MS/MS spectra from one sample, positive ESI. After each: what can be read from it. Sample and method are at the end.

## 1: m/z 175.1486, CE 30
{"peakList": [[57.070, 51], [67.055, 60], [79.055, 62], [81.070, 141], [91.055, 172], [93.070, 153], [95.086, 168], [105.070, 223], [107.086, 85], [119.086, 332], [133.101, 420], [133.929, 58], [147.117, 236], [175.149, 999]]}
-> Ion formula C13H19+; adduct and structure open. May be an in-source fragment. (p = 1.00). It comes off at 320 s.
Peak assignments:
57.070 C4H9+ (loss of C9H10)
67.055 C5H7+ (loss of C8H12)
79.055 C6H7+ (loss of C7H12)
81.070 C6H9+ (loss of C7H10)
91.055 C7H7+ (loss of C6H12)
93.070 C7H9+ (loss of C6H10)
95.086 C7H11+ (loss of C6H8)
105.070 C8H9+ (loss of C5H10)
107.086 C8H11+ (loss of C5H8)
119.086 C9H11+ (loss of C4H8)
133.101 C10H13+ (loss of C3H6)
147.117 C11H15+ (loss of C2H4)
175.149 C13H19+ precursor

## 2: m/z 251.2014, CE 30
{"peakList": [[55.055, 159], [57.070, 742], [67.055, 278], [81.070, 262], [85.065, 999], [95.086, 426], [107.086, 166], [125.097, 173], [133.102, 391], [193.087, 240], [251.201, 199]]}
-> Ion formula C16H27O2+; adduct and structure open. (p = 1.00). It comes off at 306 s.
Peak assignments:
55.055 C4H7+ (loss of C12H20O2)
57.070 C4H9+ (loss of C12H18O2)
67.055 C5H7+ (loss of C11H20O2)
81.070 C6H9+ (loss of C10H18O2)
85.065 C5H9O+ (loss of C11H18O)
95.086 C7H11+ (loss of C9H16O2)
107.086 C8H11+ (loss of C8H16O2)
125.097 C8H13O+ (loss of C8H14O)
133.102 C10H13+ (loss of C6H14O2)
251.201 C16H27O2+ precursor

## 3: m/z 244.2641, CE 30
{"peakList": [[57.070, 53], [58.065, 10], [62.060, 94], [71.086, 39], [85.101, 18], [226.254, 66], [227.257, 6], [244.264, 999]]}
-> Ion formula C15H34NO+; adduct and structure open. (p = 1.00). It comes off at 321 s.
Peak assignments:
57.070 C4H9+ (loss of C11H25NO)
58.065 C3H8N+ (loss of C12H26O)
62.060 C2H8NO+ (loss of C13H26)
71.086 C5H11+ (loss of C10H23NO)
85.101 C6H13+ (loss of C9H21NO)
226.254 C15H32N+ (loss of H2O)
244.264 C15H34NO+ precursor

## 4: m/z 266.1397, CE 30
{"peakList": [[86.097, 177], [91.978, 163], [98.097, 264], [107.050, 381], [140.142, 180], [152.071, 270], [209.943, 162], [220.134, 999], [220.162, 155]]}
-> Ion formula C14H20NO4+; adduct and structure open. (p = 0.99). It comes off at 312 s.
Peak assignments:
86.097 C5H12N+ (loss of C9H8O4)
98.097 C6H12N+ (loss of C8H8O4)
107.050 C7H7O+ (loss of C7H13NO3)
152.071 C8H10NO2+ (loss of C6H10O2)
220.134 C13H18NO2+ (loss of CH2O2)

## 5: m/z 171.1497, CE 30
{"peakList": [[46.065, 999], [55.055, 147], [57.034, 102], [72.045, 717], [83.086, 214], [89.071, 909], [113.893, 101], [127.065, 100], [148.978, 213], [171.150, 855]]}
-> C9H18N2O, seen as [M+H]+; assigned to 3-Cyclohexyl-1,1-dimethylurea, CN(C)C(=O)NC1CCCCC1. (p = 0.91). It comes off at 326 s.
Ranked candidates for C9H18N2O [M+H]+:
3-Cyclohexyl-1,1-dimethylurea, CN(C)C(=O)NC1CCCCC1 (0.91)
something else (0.09)
Peak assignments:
46.065 C2H8N+ (loss of C7H11NO)
55.055 C4H7+ (loss of C5H12N2O)
57.034 C3H5O+ (loss of C6H14N2)
72.045 C3H6NO+ (loss of C6H13N)
83.086 C6H11+ (*C1CCCCC1)
89.071 C3H9N2O+ (loss of C6H10)
171.150 C9H19N2O+ precursor

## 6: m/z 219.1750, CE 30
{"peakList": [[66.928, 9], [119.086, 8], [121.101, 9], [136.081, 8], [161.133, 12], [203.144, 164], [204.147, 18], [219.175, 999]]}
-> Likely formula C15H22O ([M+H]+, ion C15H23O+). (p = 0.93). It comes off at 304 s.
Ranked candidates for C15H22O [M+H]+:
3,5-Di-tert-butylbenzaldehyde, CC(C)(C)c1cc(C=O)cc(C(C)(C)C)c1 (0.16)
something else (0.84)
Peak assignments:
119.086 C9H11+ (loss of C6H12O)
121.101 C9H13+ (loss of C6H10O)
161.133 C12H17+ (loss of C3H6O)
203.144 C14H19O+ (loss of CH4)
219.175 C15H23O+ precursor

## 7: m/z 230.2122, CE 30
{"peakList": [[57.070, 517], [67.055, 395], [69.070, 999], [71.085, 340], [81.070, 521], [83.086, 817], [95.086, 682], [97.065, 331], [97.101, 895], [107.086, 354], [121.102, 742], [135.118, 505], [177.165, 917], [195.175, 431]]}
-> Ion formula C13H28NO2+; adduct and structure open. (p = 0.99). It comes off at 303 s.
Peak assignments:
57.070 C4H9+ (loss of C9H19NO2)
67.055 C5H7+ (loss of C8H21NO2)
69.070 C5H9+ (loss of C8H19NO2)
71.085 C5H11+ (loss of C8H17NO2)
81.070 C6H9+ (loss of C7H19NO2)
83.086 C6H11+ (loss of C7H17NO2)
95.086 C7H11+ (loss of C6H17NO2)
97.065 C6H9O+ (loss of C7H19NO)
97.101 C7H13+ (loss of C6H15NO2)
107.086 C8H11+ (loss of C5H17NO2)
121.102 C9H13+ (loss of C4H15NO2)
135.118 C10H15+ (loss of C3H13NO2)
177.165 C13H21+ (loss of 2 H2O + NH3)
195.175 C13H23O+ (loss of H2O + NH3)

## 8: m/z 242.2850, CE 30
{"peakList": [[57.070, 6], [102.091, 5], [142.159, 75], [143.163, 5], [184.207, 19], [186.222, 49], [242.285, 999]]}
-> C16H36N, seen as [M]+; assigned to Tetrabutylammonium, CCCC[N+](CCCC)(CCCC)CCCC. (p = 0.94). It comes off at 302 s.
Ranked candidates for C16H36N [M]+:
Tetrabutylammonium, CCCC[N+](CCCC)(CCCC)CCCC (0.94)
something else (0.06)
Peak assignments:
57.070 C4H9+ (*CCCC)
142.159 C9H20N+ (loss of C7H16)
184.207 C12H26N+ (loss of C4H10)
186.222 C12H28N+ (loss of C4H8)
242.285 C16H36N+ precursor

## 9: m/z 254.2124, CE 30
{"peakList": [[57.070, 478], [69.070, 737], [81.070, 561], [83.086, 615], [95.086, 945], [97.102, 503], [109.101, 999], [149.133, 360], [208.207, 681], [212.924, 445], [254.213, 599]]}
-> Ion formula C15H28NO2+; adduct and structure open. (p = 1.00). It comes off at 325 s.
Peak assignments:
57.070 C4H9+ (loss of C11H19NO2)
69.070 C5H9+ (loss of C10H19NO2)
81.070 C6H9+ (loss of C9H19NO2)
83.086 C6H11+ (loss of C9H17NO2)
95.086 C7H11+ (loss of C8H17NO2)
97.102 C7H13+ (loss of C8H15NO2)
109.101 C8H13+ (loss of C7H15NO2)
149.133 C11H17+ (loss of C4H11NO2)
208.207 C14H26N+ (loss of CH2O2)
254.213 C15H28NO2+ precursor

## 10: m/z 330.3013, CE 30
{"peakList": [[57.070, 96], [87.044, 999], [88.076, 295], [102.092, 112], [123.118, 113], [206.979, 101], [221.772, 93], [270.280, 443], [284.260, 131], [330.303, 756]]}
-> Ion formula C19H40NO3+; adduct and structure open. (p = 0.98). It comes off at 328 s.
Ranked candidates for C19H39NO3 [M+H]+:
CCCCCCCCCCCCCN(CCO)CCOC(C)=O (in silico) (0.14)
something else (0.86)
Peak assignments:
57.070 C4H9+
87.044 C4H7O2+
88.076 C4H10NO+
102.092 C5H12NO+
123.118 C9H15+
270.280 C17H36NO+ (loss of C2H4O2)
284.260 C17H34NO2+ (loss of C2H6O)
330.303 C19H40NO3+ precursor

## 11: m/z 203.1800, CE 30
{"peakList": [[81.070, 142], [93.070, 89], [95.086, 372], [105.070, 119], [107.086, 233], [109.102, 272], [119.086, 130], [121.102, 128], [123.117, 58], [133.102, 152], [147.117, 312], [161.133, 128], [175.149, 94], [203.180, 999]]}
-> Ion formula C15H23+; adduct and structure open. (p = 1.00). It comes off at 335 s.
Peak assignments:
81.070 C6H9+ (loss of C9H14)
93.070 C7H9+ (loss of C8H14)
95.086 C7H11+ (loss of C8H12)
105.070 C8H9+ (loss of C7H14)
107.086 C8H11+ (loss of C7H12)
109.102 C8H13+ (loss of C7H10)
119.086 C9H11+ (loss of C6H12)
121.102 C9H13+ (loss of C6H10)
123.117 C9H15+ (loss of C6H8)
133.102 C10H13+ (loss of C5H10)
147.117 C11H15+ (loss of C4H8)
161.133 C12H17+ (loss of C3H6)
175.149 C13H19+ (loss of C2H4)
203.180 C15H23+ precursor

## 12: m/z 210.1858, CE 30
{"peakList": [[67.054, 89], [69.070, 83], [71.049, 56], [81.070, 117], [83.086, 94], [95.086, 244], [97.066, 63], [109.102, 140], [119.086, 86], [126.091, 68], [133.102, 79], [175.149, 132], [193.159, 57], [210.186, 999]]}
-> Ion formula C13H24NO+; adduct and structure open. (p = 1.00). It comes off at 319 s.
Peak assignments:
67.054 C5H7+ (loss of C8H17NO)
69.070 C5H9+ (loss of C8H15NO)
71.049 C4H7O+ (loss of C9H17N)
81.070 C6H9+ (loss of C7H15NO)
83.086 C6H11+ (loss of C7H13NO)
95.086 C7H11+ (loss of C6H13NO)
97.066 C6H9O+ (loss of C7H15N)
109.102 C8H13+ (loss of C5H11NO)
126.091 C7H12NO+ (loss of C6H12)
133.102 C10H13+ (loss of C3H11NO)
175.149 C13H19+ (loss of H2O + NH3)
193.159 C13H21O+ (loss of NH3)
210.186 C13H24NO+ precursor

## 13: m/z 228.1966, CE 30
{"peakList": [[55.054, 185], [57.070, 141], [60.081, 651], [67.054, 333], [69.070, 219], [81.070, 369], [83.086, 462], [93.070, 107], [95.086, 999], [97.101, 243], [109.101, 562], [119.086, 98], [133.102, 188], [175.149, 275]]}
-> Ion formula C13H26NO2+; adduct and structure open. (p = 1.00). It comes off at 322 s.
Peak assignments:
55.054 C4H7+ (loss of C9H19NO2)
57.070 C4H9+ (loss of C9H17NO2)
60.081 C3H10N+ (loss of C10H16O2)
67.054 C5H7+ (loss of C8H19NO2)
69.070 C5H9+ (loss of C8H17NO2)
81.070 C6H9+ (loss of C7H17NO2)
83.086 C6H11+ (loss of C7H15NO2)
93.070 C7H9+ (loss of C6H17NO2)
95.086 C7H11+ (loss of C6H15NO2)
97.101 C7H13+ (loss of C6H13NO2)
109.101 C8H13+ (loss of C5H13NO2)
119.086 C9H11+ (loss of C4H15NO2)
133.102 C10H13+ (loss of C3H13NO2)
175.149 C13H19+ (loss of 2 H2O + NH3)

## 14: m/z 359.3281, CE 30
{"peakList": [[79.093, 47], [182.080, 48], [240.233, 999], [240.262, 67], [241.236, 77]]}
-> Ion formula C20H43N2O3+; adduct and structure open. (p = 0.97). It comes off at 299 s.
Peak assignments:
240.233 C15H30NO+ (loss of C5H13NO2)

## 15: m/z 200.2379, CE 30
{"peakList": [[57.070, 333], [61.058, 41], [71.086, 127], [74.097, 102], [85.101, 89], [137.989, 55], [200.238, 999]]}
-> Ion formula C13H30N+; adduct and structure open. (p = 1.00). It comes off at 316 s.
Peak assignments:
57.070 C4H9+ (loss of C9H21N)
71.086 C5H11+ (loss of C8H19N)
74.097 C4H12N+ (loss of C9H18)
85.101 C6H13+ (loss of C7H17N)
200.238 C13H30N+ precursor

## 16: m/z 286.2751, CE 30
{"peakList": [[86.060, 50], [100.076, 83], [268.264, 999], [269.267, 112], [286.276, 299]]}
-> Likely formula C17H35NO2 ([M+H]+, ion C17H36NO2+). (p = 0.88). It comes off at 325 s.
Peak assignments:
86.060 C4H8NO+
100.076 C5H10NO+ (loss of C12H26O)
268.264 C17H34NO+ (loss of H2O)
286.276 C17H36NO2+ precursor

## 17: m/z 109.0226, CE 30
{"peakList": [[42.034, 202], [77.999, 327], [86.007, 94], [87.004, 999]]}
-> No confident match or formula. It comes off at 305 s.

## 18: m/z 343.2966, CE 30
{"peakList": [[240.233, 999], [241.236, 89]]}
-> Ion formula C19H39N2O3+; adduct and structure open. Class: Carboxylic acids and derivatives. (p = 1.00). It comes off at 315 s.
Peak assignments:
240.233 C15H30NO+ (loss of C4H9NO2)

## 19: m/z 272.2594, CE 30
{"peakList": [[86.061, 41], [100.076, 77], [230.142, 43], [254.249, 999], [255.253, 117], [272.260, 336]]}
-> Ion formula C16H34NO2+; adduct and structure open. May be an in-source fragment. (p = 1.00). It comes off at 313 s.
Peak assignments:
86.061 C4H8NO+ (loss of C12H26O)
100.076 C5H10NO+ (loss of C11H24O)
254.249 C16H32NO+ (loss of H2O)
272.260 C16H34NO2+ precursor

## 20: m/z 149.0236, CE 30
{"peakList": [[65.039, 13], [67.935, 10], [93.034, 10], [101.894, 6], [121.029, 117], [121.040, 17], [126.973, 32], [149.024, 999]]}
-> Ion formula C8H5O3+; adduct and structure open. (p = 1.00). It comes off at 321 s.
Peak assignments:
65.039 C5H5+ (loss of C3O3)
93.034 C6H5O+ (loss of C2O2)
121.029 C7H5O2+ (loss of CO)
149.024 C8H5O3+ precursor

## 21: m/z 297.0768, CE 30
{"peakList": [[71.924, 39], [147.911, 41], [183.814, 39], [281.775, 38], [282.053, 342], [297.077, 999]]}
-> Ion formula C17H13O5+; adduct and structure open. (p = 0.91). It comes off at 335 s.
Peak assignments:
282.053 C16H10O5+•
297.077 C17H13O5+ precursor

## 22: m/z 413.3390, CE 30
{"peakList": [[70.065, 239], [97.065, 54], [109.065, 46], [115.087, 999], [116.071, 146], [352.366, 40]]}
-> Likely formula C23H44N2O4 ([M+H]+, ion C23H45N2O4+). (p = 0.94). It comes off at 330 s.
Peak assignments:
70.065 C4H8N+
97.065 C6H9O+
109.065 C7H9O+
115.087 C5H11N2O+
116.071 C5H10NO2+

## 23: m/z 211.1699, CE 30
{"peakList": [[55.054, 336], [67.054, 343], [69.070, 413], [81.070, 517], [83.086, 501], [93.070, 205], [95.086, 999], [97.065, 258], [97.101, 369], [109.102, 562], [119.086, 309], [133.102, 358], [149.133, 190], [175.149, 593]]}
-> Ion formula C13H23O2+; adduct and structure open. (p = 1.00). It comes off at 323 s.
Peak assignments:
55.054 C4H7+ (loss of C9H16O2)
67.054 C5H7+ (loss of C8H16O2)
69.070 C5H9+ (loss of C8H14O2)
81.070 C6H9+ (loss of C7H14O2)
83.086 C6H11+ (loss of C7H12O2)
93.070 C7H9+ (loss of C6H14O2)
95.086 C7H11+ (loss of C6H12O2)
97.065 C6H9O+ (loss of C7H14O)
97.101 C7H13+ (loss of C6H10O2)
109.102 C8H13+ (loss of C5H10O2)
133.102 C10H13+ (loss of C3H10O2)
149.133 C11H17+ (loss of C2H6O2)
175.149 C13H19+ (loss of 2 H2O)

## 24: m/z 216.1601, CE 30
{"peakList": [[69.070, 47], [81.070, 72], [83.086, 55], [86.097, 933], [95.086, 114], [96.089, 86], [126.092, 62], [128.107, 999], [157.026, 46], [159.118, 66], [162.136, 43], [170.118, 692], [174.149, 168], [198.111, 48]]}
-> C11H21NO3, seen as [M+H]+; assigned to Ethyl 3-(N-butylacetamido)propionate, CCCCN(CCC(=O)OCC)C(C)=O. Class: Carboxylic acids and derivatives. (p = 0.93). It comes off at 305 s.
Ranked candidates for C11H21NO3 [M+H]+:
Ethyl 3-(N-butylacetamido)propionate, CCCCN(CCC(=O)OCC)C(C)=O (0.93)
something else (0.07)
Peak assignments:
69.070 C5H9+ (loss of C6H13NO3)
81.070 C6H9+ (loss of C5H13NO3)
83.086 C6H11+ (loss of C5H11NO3)
86.097 C5H12N+ (loss of C6H10O3)
95.086 C7H11+ (loss of C4H11NO3)
126.092 C7H12NO+ (loss of C4H10O2)
128.107 C7H14NO+ (*CN(CCCC)C(C)=O)
170.118 C9H16NO2+ (loss of C2H6O)
174.149 C9H20NO2+ (loss of C2H2O)

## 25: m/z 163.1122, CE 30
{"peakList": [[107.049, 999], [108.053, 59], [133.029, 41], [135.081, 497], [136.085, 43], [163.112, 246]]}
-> Ion formula C11H15O+; adduct and structure open. (p = 1.00). It comes off at 322 s.
Ranked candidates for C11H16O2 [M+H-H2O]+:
1-(4-ethoxyphenyl)propan-1-ol, CCOc1ccc(C(O)CC)cc1 (0.18)
something else (0.82)
Peak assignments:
107.049 C7H7O+ (loss of C4H8)
135.081 C9H11O+ (loss of C2H4)
163.112 C11H15O+ precursor

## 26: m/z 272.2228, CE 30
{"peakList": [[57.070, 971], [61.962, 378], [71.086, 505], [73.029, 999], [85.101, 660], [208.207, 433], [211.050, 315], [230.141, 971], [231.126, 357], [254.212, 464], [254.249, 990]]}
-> Likely formula C15H29NO3 ([M+H]+, ion C15H30NO3+). (p = 0.91). It comes off at 325 s.
Peak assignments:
57.070 C4H9+
71.086 C5H11+
73.029 C3H5O2+ (loss of C12H25NO)
85.101 C6H13+ (loss of C9H17NO3)
208.207 C14H26N+ (loss of CH2O2 + H2O)
254.212 C15H28NO2+ (loss of H2O)

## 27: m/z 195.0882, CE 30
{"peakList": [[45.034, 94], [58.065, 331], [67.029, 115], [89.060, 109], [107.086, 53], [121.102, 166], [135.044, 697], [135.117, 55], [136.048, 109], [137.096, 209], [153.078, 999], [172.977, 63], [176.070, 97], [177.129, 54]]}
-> Ion formula C8H11N4O2+; adduct and structure open. (p = 0.93). It comes off at 305 s.
Peak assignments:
45.034 C2H5O+ (loss of C6H6N4O)
58.065 C3H8N+ (loss of C5H3N3O2)
67.029 C3H3N2+ (loss of C5H8N2O2)
153.078 C6H9N4O+ (loss of C2H2O)

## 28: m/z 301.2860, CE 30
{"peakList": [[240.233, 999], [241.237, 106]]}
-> Ion formula C17H37N2O2+; adduct and structure open. (p = 0.93). It comes off at 309 s.
Ranked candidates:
lauramidopropyl dimethylamine oxide, CCCCCCCCCCCC(=O)NCCC[N+](C)(C)[O-] as [M+H]+ (0.44)
3-(dodecanoylamino)propyl-hydroxy-dimethylazanium, CCCCCCCCCCCC(=O)NCCC[N+](C)(C)O as [M]+ (0.04)
N-[2-(2-hydroxyethylamino)ethyl]tridecanamide, CCCCCCCCCCCCC(=O)NCCNCCO as [M+H]+ (0.03)
something else (0.49)
Peak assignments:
240.233 C15H30NO+ (loss of C2H7NO)

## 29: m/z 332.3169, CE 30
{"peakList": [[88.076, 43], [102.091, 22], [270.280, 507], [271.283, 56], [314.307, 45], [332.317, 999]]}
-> Likely formula C19H41NO3 ([M+H]+, ion C19H42NO3+). (p = 0.88). It comes off at 321 s.
Ranked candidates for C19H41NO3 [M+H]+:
CCCCCCCCCCCCCN(CCO)CCOCCO (in silico) (0.20)
something else (0.80)
Peak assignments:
88.076 C4H10NO+
102.091 C5H12NO+
270.280 C17H36NO+ (loss of C2H6O2)
314.307 C19H40NO2+ (loss of H2O)
332.317 C19H42NO3+ precursor

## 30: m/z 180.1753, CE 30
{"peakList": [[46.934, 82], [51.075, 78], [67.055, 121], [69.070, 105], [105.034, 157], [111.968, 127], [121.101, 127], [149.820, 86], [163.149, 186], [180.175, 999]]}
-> Ion formula C12H22N+; adduct and structure open. May be an in-source fragment. (p = 1.00). It comes off at 297 s.
Peak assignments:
67.055 C5H7+ (loss of C7H15N)
69.070 C5H9+ (loss of C7H13N)
121.101 C9H13+ (loss of C3H9N)
163.149 C12H19+ (loss of NH3)
180.175 C12H22N+ precursor

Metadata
MS platform: Thermo Orbitrap Exploris 120
Method: positive ion mode
Group: thermophile
Strain: isolate FR1
Material: sterilized milk culture
Treatment: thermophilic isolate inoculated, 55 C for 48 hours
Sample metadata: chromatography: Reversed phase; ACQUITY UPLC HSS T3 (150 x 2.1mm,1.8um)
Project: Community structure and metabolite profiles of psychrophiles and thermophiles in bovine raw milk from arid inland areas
